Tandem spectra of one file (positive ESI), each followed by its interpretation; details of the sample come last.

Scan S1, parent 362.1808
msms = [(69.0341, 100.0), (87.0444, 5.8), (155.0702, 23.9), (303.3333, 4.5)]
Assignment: Ion C16H28NO8+, likely [M+NH4]+ of C16H24O8; structure open. tR 4.4 min.
Structure candidates for C16H24O8 [M+NH4]+, most likely first: CC1CC(=O)OC(C)CC(=O)OC(C)CC(=O)OC(C)CC(=O)O1 (48%); CC=CC(=O)OC(C)CC(=O)OC(C)CC(=O)OC(C)CC(=O)O (in silico) (3%); something else (49%)

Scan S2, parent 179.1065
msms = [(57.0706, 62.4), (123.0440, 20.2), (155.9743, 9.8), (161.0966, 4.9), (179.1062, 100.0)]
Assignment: Ion C11H15O2+, likely [M+H]+ of C11H14O2; structure open. tR 4.7 min.
Structure candidates for C11H14O2 [M+H]+, most likely first: 4-tert-Butylbenzoic acid, CC(C)(C)c1ccc(C(=O)O)cc1 (32%); 5-tert-butyl-2-hydroxybenzaldehyde, CC(C)(C)c1ccc(O)c(C=O)c1 (4%); something else (64%)

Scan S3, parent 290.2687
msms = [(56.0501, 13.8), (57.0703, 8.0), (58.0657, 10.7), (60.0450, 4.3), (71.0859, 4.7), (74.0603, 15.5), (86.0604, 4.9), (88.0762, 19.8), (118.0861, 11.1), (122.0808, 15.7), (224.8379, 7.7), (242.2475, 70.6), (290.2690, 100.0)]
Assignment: The ion is C16H36NO3+. Class: Organonitrogen compounds. tR 4.8 min.

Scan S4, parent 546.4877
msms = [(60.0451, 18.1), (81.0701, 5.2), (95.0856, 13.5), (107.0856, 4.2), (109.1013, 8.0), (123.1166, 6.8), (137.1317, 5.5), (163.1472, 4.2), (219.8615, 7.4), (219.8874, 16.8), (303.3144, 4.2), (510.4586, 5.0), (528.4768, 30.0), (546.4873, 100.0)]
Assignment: Fragments: 528.4768 C35H62NO2+, 109.1013 C8H13+, 95.0856 C7H11+, 60.0451 C2H6NO+. The ion is C35H64NO3+. tR 5.4 min.

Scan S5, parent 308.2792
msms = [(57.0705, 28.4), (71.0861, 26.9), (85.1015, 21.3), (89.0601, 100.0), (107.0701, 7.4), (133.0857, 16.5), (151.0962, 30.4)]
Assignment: Ion C16H38NO4+, likely [M+NH4]+ of C16H34O4; structure open. Class: Organooxygen compounds. tR 5.7 min.
Structure candidates for C16H34O4 [M+NH4]+, most likely first: 2-[2-(2-decoxyethoxy)ethoxy]ethanol, CCCCCCCCCCOCCOCCOCCO (49%); 2-[2-[2-(8-methylnonoxy)ethoxy]ethoxy]ethanol, CC(C)CCCCCCCOCCOCCOCCO (14%); 2-[2-[2-(3-methylnonoxy)ethoxy]ethoxy]ethanol, CCCCCCC(C)CCOCCOCCOCCO (6%); 2-[2-[2-(7-methylnonoxy)ethoxy]ethoxy]ethanol, CCC(C)CCCCCCOCCOCCOCCO (4%); something else (27%)

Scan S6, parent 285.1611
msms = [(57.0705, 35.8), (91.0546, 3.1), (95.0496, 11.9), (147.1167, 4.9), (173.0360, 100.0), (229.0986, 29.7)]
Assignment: Ion C15H26O3P+, likely [M+H]+ of C15H25O3P; structure open. Class: Benzene and substituted derivatives. tR 5.7 min.
Structure candidates for C15H25O3P [M+H]+, most likely first: (2,4-ditert-butylphenoxy)-methylphosphinic acid, CC(C)(C)c1ccc(OP(C)(=O)O)c(C(C)(C)C)c1 (32%); (2,4-ditert-butylphenyl) methyl hydrogen phosphite, COP(O)Oc1ccc(C(C)(C)C)cc1C(C)(C)C (18%); something else (50%)

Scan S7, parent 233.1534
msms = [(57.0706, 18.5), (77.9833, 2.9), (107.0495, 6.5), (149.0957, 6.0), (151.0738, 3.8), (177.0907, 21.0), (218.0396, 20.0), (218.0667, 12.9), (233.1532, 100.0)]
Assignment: Main product ions: 177.0907 C11H13O2+, 149.0957 C10H13O+, 107.0495 C7H7O+, 57.0706 C4H9+. The ion is C15H21O2+. tR 5.8 min.

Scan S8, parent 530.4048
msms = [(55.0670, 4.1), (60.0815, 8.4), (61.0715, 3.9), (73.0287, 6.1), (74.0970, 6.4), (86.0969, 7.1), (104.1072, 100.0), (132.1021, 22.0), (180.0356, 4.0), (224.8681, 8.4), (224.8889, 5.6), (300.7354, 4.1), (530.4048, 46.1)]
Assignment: The ion is C29H56NO7+. tR 5.9 min.
Structure candidates for C29H55NO7 [M+H]+, most likely first: CCCCCCCCCC=CCCCCCCCC(=O)OCC(O)COC(OCC[N+](C)(C)C)C(=O)[O-] (25%); something else (75%)

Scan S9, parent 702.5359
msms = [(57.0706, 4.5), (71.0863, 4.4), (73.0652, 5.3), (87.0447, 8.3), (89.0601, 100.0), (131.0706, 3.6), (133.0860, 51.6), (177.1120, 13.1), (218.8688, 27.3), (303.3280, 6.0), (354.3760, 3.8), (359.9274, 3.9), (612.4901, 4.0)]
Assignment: Ion C35H76NO12+, likely [M+NH4]+ of C35H72O12; structure open. Class: Organooxygen compounds. tR 6.0 min.
Structure candidates for C35H72O12 [M+NH4]+, most likely first: CCCCCCCCCCCCCOCCOCCOCCOCCOCCOCCOCCOCCOCCOCCOCCO (30%); CC(C)CCCCCCCCCCOCCOCCOCCOCCOCCOCCOCCOCCOCCOCCOCCO (8%); something else (62%)

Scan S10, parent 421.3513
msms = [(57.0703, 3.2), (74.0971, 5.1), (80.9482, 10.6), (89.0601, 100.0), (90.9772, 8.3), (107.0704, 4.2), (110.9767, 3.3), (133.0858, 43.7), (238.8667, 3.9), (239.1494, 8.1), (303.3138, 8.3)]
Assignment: Main product ions: 239.1494 C10H23O6+, 107.0704 C4H11O3+. Ion C23H49O6+, likely [M+H]+ of C23H48O6; structure open. Class: Organooxygen compounds. tR 6.1 min.
Structure candidates for C23H48O6 [M+H]+, most likely first: 2-[2-[2-[2-(2-tridecoxyethoxy)ethoxy]ethoxy]ethoxy]ethanol, CCCCCCCCCCCCCOCCOCCOCCOCCOCCO (16%); CCCCCCCCCCCC(C)OCCOCCOCCOCCOCCO (in silico) (8%); something else (76%)

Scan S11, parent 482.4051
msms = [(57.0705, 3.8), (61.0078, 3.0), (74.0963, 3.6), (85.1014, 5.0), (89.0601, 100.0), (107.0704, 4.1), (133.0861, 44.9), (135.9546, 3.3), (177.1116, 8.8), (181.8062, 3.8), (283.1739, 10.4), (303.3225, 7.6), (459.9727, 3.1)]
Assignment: Ion C25H56NO7+, likely [M+NH4]+ of C25H52O7; structure open. Class: Organooxygen compounds. tR 6.1 min.
Structure candidates for C25H52O7 [M+NH4]+, most likely first: CCCCCCCCCCCCCOCCOCCOCCOCCOCCOCCO (28%); CCCCCCCCCCCC(C)OCCOCCOCCOCCOCCOCCO (in silico) (6%); something else (66%)

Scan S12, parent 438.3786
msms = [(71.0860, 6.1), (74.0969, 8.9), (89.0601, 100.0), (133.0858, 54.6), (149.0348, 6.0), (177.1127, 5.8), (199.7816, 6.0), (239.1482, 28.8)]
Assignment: Ion C23H52NO6+, likely [M+NH4]+ of C23H48O6; structure open. Class: Organooxygen compounds. tR 6.1 min.
Structure candidates for C23H48O6 [M+NH4]+, most likely first: 2-[2-[2-[2-(2-tridecoxyethoxy)ethoxy]ethoxy]ethoxy]ethanol, CCCCCCCCCCCCCOCCOCCOCCOCCOCCO (19%); CCCCCCCCCCCC(C)OCCOCCOCCOCCOCCO (in silico) (13%); something else (68%)

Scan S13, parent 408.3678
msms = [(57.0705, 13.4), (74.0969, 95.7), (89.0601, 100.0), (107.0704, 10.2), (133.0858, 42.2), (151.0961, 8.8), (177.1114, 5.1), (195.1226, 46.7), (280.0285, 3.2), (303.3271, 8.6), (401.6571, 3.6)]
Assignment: Assigned ions: 195.1226 C8H19O5+, 57.0705 C4H9+. The ion is C22H50NO5+. Class: Organooxygen compounds. tR 6.2 min.

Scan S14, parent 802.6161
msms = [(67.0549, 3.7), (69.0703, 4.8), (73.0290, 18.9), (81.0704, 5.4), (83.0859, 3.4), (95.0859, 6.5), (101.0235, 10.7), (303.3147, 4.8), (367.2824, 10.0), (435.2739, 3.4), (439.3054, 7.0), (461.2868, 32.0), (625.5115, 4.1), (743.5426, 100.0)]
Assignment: The ion is C46H85NNaO8+. Another ion of the same compound would help confirm this. tR 6.5 min.

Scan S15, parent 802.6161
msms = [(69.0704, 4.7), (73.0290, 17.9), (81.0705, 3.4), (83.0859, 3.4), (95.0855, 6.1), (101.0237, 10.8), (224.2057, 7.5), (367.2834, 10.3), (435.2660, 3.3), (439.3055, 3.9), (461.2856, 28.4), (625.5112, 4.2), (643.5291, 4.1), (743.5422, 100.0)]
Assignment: The ion is C46H85NNaO8+. Another ion of the same compound would help confirm this. tR 7.4 min.

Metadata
Instrument: Q Exactive HF
This injection: run type: blank; method: Q Exactive HF
Data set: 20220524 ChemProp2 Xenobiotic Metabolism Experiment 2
